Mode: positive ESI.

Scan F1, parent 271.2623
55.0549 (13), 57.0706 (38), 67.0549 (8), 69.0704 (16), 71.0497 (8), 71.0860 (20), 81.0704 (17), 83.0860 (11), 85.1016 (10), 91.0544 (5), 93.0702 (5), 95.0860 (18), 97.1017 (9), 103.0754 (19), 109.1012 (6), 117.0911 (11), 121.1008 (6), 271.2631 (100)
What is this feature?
Fragment formulas: 103.0754 C5H11O2+, 71.0860 C5H11+, 57.0706 C4H9+. Ion C17H35O2+, likely [M+H]+ of C17H34O2; structure open. Class: Fatty Acyls. Retention time: 0.1 min.
Candidates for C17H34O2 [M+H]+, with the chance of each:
  Methyl hexadecanoate, CCCCCCCCCCCCCCCC(=O)OC 0.37
  something else 0.63

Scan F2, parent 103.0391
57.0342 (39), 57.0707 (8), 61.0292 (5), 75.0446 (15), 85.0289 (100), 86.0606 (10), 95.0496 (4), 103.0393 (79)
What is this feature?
Ion C4H7O3+, likely [M+H]+ of C4H6O3; structure open. Retention time: 0.1 min.
Candidates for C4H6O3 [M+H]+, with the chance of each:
  2-Oxobutyric acid, CCC(=O)C(=O)O 0.12
  3-hydroxy-2-methoxyprop-2-enal, COC(C=O)=CO 0.10
  Methyl pyruvate, COC(=O)C(C)=O 0.05
  Acetoacetic acid, CC(=O)CC(=O)O 0.04
  something else 0.69

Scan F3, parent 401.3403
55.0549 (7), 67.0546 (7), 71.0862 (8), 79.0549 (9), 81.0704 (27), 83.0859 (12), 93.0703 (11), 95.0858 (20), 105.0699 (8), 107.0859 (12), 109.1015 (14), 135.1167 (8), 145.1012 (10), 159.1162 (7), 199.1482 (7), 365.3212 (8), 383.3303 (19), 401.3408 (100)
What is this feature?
Composition C27H45O2+; not identified further. Class: Steroids and steroid derivatives. Retention time: 0.1 min.

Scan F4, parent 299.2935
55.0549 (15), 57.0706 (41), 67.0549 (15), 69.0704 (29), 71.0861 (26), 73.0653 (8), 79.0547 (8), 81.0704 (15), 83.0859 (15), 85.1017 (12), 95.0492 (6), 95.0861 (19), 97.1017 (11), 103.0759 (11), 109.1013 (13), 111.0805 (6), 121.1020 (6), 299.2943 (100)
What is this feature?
Peaks explained: 71.0861 C5H11+, 69.0704 C5H9+, 57.0706 C4H9+. Ion C19H39O2+, likely [M+H]+ of C19H38O2; structure open. Class: Fatty Acyls. Retention time: 0.1 min.

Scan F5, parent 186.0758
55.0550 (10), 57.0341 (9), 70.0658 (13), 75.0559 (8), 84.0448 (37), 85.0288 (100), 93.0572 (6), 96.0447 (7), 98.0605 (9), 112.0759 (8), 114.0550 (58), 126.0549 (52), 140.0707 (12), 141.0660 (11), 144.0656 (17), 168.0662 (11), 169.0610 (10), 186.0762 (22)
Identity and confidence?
Composition C8H12NO4+; not identified further. Retention time: 0.1 min.

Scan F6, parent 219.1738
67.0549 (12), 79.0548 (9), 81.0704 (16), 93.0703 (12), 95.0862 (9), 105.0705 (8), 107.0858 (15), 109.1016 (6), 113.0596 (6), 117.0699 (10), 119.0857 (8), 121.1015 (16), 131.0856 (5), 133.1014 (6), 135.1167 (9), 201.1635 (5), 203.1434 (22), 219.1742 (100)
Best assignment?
Main product ions: 203.1434 C14H19O+, 121.1015 C9H13+, 107.0858 C8H11+, 81.0704 C6H9+. Precursor ion composition C15H23O+; no structure assigned. Retention time: 0.1 min.

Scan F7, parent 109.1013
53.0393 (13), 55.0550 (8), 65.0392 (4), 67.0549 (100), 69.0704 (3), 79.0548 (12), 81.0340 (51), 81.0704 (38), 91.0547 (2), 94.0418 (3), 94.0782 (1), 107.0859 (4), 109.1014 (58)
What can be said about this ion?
Peaks explained: 81.0704 C6H9+, 67.0549 C5H7+, 53.0393 C4H5+. Composition C8H13+; not identified further. May be an in-source fragment. Retention time: 0.1 min.

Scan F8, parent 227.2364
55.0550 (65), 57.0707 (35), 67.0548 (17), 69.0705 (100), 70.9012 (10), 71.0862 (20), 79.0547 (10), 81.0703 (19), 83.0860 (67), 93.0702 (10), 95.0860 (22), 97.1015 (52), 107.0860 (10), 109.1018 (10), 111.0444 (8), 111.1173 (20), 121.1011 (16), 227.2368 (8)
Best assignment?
Main product ions: 83.0860 C6H11+, 69.0705 C5H9+, 55.0550 C4H7+. Ion C15H31O+, likely [M+H]+ of C15H30O; structure open. Retention time: 0.1 min.

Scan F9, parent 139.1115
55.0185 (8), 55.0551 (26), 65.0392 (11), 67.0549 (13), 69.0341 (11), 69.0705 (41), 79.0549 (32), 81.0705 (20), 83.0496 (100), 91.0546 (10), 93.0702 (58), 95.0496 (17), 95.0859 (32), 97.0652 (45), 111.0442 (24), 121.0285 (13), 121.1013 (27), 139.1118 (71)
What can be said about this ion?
Main product ions: 97.0652 C6H9O+, 95.0859 C7H11+, 93.0702 C7H9+, 83.0496 C5H7O+, 79.0549 C6H7+, 69.0705 C5H9+. Composition C9H15O+; not identified further. Retention time: 0.1 min.

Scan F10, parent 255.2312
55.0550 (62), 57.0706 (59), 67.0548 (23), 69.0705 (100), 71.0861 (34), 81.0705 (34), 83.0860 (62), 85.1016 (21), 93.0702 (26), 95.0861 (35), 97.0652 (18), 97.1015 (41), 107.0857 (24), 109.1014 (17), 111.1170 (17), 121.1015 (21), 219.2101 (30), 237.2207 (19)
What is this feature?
Fragments: 69.0705 C5H9+, 55.0550 C4H7+. Composition C16H31O2+; not identified further. Class: Fatty Acyls. Retention time: 0.1 min.

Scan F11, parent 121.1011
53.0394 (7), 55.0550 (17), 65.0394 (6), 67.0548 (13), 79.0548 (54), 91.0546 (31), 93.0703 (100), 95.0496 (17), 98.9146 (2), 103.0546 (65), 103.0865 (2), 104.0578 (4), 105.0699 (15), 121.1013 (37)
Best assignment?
Fragment formulas: 93.0703 C7H9+, 79.0548 C6H7+. Composition C9H13+; not identified further. Retention time: 0.2 min.

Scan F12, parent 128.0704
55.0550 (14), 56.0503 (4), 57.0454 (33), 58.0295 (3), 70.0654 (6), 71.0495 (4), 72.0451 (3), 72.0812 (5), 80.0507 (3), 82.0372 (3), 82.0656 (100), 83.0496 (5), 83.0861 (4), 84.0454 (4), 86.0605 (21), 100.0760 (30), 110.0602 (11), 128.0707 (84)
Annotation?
Assigned ions: 100.0760 C5H10NO+, 86.0605 C4H8NO+, 82.0656 C5H8N+, 55.0550 C4H7+. Composition C6H10NO2+; not identified further. Class: Carboxylic acids and derivatives. Retention time: 0.2 min.

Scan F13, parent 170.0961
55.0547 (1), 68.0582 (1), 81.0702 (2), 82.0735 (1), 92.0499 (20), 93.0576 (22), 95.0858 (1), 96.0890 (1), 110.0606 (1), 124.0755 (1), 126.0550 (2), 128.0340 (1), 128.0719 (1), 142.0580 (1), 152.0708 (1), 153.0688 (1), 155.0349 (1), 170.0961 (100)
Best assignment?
Composition C12H12N+; not identified further. Class: Benzene and substituted derivatives. Retention time: 0.2 min.

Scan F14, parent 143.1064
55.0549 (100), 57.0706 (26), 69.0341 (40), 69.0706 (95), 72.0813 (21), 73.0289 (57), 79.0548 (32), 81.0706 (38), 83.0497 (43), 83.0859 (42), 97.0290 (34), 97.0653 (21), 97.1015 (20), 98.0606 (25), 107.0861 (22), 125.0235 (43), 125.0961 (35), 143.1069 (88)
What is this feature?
Fragment formulas: 83.0859 C6H11+, 83.0497 C5H7O+, 73.0289 C3H5O2+, 69.0706 C5H9+, 69.0341 C4H5O+, 55.0549 C4H7+. Ion C8H15O2+, likely [M+H]+ of C8H14O2; structure open. Retention time: 0.2 min.

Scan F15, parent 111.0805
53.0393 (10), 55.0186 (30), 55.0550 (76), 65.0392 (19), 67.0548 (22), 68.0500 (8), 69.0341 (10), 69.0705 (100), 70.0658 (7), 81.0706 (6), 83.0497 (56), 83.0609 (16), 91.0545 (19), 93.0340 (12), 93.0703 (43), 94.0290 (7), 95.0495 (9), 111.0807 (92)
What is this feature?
Fragments: 93.0703 C7H9+, 83.0497 C5H7O+, 69.0705 C5H9+, 55.0550 C4H7+. Composition C7H11O+; not identified further. Retention time: 0.2 min.

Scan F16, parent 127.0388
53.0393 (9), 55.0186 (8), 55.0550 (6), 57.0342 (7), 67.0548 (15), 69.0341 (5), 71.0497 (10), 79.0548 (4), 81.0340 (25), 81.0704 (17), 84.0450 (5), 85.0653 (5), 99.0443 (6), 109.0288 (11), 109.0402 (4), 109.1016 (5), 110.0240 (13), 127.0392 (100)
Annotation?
Main product ions: 109.0288 C6H5O2+, 81.0340 C5H5O+, 71.0497 C4H7O+, 57.0342 C3H5O+, 55.0186 C3H3O+, 53.0393 C4H5+. Composition C6H7O3+; not identified further. Retention time: 0.2 min.

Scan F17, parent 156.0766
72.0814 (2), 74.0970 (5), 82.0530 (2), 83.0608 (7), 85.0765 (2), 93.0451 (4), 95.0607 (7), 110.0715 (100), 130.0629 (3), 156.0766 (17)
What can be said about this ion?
Neutral losses: CH2O2 (formic acid (or H2O + CO)) to 110.0715. Characteristic ions: 110.0715 histidine immonium. Level 2: histidine | C6H9N3O2 | [M+H]+ | NC(Cc1cnc[nH]1)C(=O)O. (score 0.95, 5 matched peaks). Retention time: 0.2 min.

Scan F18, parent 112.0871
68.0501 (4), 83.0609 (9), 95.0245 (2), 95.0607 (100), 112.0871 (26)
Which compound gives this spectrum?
Fragments: 95.0607 C5H7N2+, 83.0609 C4H7N2+. Best structure, with high confidence: Histamine, NCCc1c[nH]cn1 (C5H9N3, [M+H]+). Class: Organonitrogen compounds. Retention time: 0.2 min.
Candidates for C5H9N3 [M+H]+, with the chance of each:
  Histamine, NCCc1c[nH]cn1 0.97
  something else 0.03

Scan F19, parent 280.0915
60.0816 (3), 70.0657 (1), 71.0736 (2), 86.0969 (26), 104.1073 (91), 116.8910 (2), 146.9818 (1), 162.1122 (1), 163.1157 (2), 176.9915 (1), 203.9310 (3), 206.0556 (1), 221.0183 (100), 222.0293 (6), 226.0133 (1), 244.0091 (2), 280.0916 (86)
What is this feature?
Assigned ions: 221.0183 C5H11NaO6P+, 104.1073 C5H14NO+. [M+Na]+, C8H20NO6P, C[N+](C)(C)CCOP(=O)([O-])OCC(O)CO, Glycero-3-phosphocholine [level 2]. Belongs to Lipids and lipid-like molecules / Glycerophospholipids. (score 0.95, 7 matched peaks). Retention time: 0.3 min.

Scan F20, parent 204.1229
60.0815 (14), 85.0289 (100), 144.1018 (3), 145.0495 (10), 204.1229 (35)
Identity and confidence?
Fragments: 85.0289 C4H5O2+, 60.0815 C3H10N+. Composition C9H18NO4+; not identified further. Class: Carboxylic acids and derivatives. Retention time: 0.3 min.

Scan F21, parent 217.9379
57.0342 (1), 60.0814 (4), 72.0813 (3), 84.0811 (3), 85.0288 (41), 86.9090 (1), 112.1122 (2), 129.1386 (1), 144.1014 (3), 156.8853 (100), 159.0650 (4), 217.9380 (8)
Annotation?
Unassigned. Retention time: 0.3 min.

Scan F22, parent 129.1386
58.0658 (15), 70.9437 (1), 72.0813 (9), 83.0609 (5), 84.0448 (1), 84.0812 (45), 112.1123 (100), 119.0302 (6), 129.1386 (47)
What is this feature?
Assigned ions: 112.1123 C7H14N+, 84.0812 C5H10N+, 72.0813 C4H10N+, 58.0658 C3H8N+. Composition C7H17N2+; not identified further. Class: Organonitrogen compounds. May be an in-source fragment. Retention time: 0.3 min.

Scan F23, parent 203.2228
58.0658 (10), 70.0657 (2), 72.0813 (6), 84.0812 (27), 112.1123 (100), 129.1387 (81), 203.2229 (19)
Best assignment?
Peaks explained: 129.1387 C7H17N2+, 84.0812 C5H10N+, 72.0813 C4H10N+, 58.0658 C3H8N+. C10H26N4, seen as [M+H]+. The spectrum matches Spermine, C(CCCNCCCN)NCCCN (MSI level 2). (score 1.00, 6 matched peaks). Retention time: 0.3 min.

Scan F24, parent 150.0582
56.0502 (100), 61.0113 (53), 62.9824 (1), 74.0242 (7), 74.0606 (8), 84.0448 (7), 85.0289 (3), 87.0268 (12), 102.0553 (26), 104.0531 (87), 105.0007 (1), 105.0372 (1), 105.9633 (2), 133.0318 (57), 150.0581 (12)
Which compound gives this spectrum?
Losses: H3N (ammonia) to 133.0318, CH2O2 (formic acid (or H2O + CO)) to 104.0531. Methionine, C5H11NO2S, [M+H]+, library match (level 2). SMILES CSCCC(N)C(=O)O. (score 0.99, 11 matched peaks). Retention time: 0.3 min.

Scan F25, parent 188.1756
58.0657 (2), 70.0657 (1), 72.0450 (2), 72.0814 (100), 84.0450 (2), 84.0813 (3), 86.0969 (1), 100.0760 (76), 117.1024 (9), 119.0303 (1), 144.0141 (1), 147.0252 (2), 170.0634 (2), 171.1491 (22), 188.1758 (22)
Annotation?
Fragment formulas: 171.1491 C9H19N2O+, 100.0760 C5H10NO+, 72.0814 C4H10N+. [M+H]+, C9H21N3O, CC(=O)NCCCNCCCCN, N1-Acetylspermidine [level 2]. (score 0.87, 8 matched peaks). Retention time: 0.3 min.

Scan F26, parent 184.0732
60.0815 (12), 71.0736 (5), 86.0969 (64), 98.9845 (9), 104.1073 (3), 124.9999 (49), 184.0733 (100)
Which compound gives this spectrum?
Peaks explained: 124.9999 C2H6O4P+, 86.0969 C5H12N+. [M]+ of Phosphocholine (C5H15NO4P); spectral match. C[N+](C)(C)CCOP(=O)(O)O. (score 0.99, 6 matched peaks). Retention time: 0.3 min.

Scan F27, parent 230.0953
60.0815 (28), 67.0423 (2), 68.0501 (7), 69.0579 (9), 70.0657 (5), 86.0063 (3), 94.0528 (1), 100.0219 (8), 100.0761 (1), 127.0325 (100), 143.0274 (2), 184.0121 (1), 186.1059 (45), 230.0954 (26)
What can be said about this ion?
Fragments: 186.1059 C8H16N3S+, 127.0325 C5H7N2S+, 100.0219 C4H6NS+, 86.0063 C3H4NS+, 68.0501 C4H6N+, 60.0815 C3H10N+. Putatively Ergothioneine (C9H15N3O2S, [M+H]+): C[N+](C)(C)C(Cc1c[nH]c(=S)[nH]1)C(=O)[O-]. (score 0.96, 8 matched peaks). Retention time: 0.3 min.

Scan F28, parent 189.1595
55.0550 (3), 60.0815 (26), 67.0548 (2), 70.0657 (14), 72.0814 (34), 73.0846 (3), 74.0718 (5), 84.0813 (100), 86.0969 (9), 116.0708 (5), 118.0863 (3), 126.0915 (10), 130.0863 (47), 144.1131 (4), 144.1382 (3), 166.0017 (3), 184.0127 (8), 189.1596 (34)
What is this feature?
Main product ions: 130.0863 C6H12NO2+, 126.0915 C7H12NO+, 84.0813 C5H10N+, 72.0814 C4H10N+, 70.0657 C4H8N+, 60.0815 C3H10N+. Composition C9H21N2O2+; not identified further. Class: Carboxylic acids and derivatives. Retention time: 0.3 min.

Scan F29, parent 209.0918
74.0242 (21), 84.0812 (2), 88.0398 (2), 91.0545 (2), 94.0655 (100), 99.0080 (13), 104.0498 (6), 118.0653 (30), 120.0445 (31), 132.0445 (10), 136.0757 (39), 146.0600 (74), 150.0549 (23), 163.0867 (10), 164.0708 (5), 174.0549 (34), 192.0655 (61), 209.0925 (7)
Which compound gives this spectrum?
Fragments: 192.0655 C10H10NO3+, 146.0600 C9H8NO+, 136.0757 C8H10NO+, 94.0655 C6H8N+. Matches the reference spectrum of Kynurenine. Formula C10H12N2O3, ion [M+H]+, structure Nc1ccccc1C(=O)CC(N)C(=O)O. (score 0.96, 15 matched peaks). Retention time: 0.3 min.

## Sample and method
Sample origin: Golden Syrian hamster
Mass spectrometer: Q Exactive Plus
Run details: health: infected with Leishmania donovani; method: C8 column, positive mode, Q Exactive Plus; material: spleen; treatment: no antibiotics
Project: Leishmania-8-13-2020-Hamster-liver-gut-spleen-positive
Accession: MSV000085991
